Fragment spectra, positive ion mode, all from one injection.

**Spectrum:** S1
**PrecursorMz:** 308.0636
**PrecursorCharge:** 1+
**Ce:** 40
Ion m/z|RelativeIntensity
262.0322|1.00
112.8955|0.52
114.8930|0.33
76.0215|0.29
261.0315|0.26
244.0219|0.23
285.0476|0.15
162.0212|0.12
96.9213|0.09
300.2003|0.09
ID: No confident match or formula. Eluted at 435 s.

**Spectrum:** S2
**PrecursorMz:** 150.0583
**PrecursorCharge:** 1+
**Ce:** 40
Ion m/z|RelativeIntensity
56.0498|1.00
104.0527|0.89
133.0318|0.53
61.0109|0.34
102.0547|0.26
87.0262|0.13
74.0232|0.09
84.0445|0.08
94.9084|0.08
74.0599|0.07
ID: Neutral formula C5H11NO2S ([M+H]+); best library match Methionine, SMILES C(=O)(O)C(N)CCSC. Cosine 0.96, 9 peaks. Eluted at 443 s.
Fragment ions: 56.0498 = C3H6N+ (C2H6O2S lost); 61.0109 = C2H5S+ (C3H7NO2 lost); 74.0232 = C2H4NO2+ (C3H8S lost); 74.0599 = C3H8NO+ (C2H4OS lost); 84.0445 = C4H6NO+ (CH6OS lost); 87.0262 = C4H7S+ (CH5NO2 lost); 102.0547 = C4H8NO2+ (CH4S lost); 104.0527 = C4H10NS+ (CH2O2 lost); 133.0318 = C5H9O2S+ (NH3 lost)

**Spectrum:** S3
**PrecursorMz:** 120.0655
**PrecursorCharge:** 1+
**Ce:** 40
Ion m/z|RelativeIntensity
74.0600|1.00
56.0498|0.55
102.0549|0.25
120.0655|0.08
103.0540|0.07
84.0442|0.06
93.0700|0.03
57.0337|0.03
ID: C4H10NO3+; most likely C4H9NO3 as [M+H]+. No structure assigned. Eluted at 441 s.
Fragment ions: 56.0498 = C3H6N+ (CH2O2 + H2O lost); 74.0600 = C3H8NO+ (CH2O2 lost); 84.0442 = C4H6NO+ (2 H2O lost); 102.0549 = C4H8NO2+ (H2O lost); 120.0655 = C4H10NO3+ precursor
Chance of each structure for C4H9NO3 [M+H]+: threonine, CC(O)C(N)C(=O)O, p=16%; not listed, p=84%

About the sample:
Sample origin: Homo sapiens
Mass spectrometer: Thermo Q Exactive Plus Orbitrap
This injection: clinical group: glioblastoma; material: tumor-infiltrating myeloid cells; treatment: Tumor; chromatography: HILIC; Water''s Xbridge amide (100 x 3mm, 3.5 um)
Project: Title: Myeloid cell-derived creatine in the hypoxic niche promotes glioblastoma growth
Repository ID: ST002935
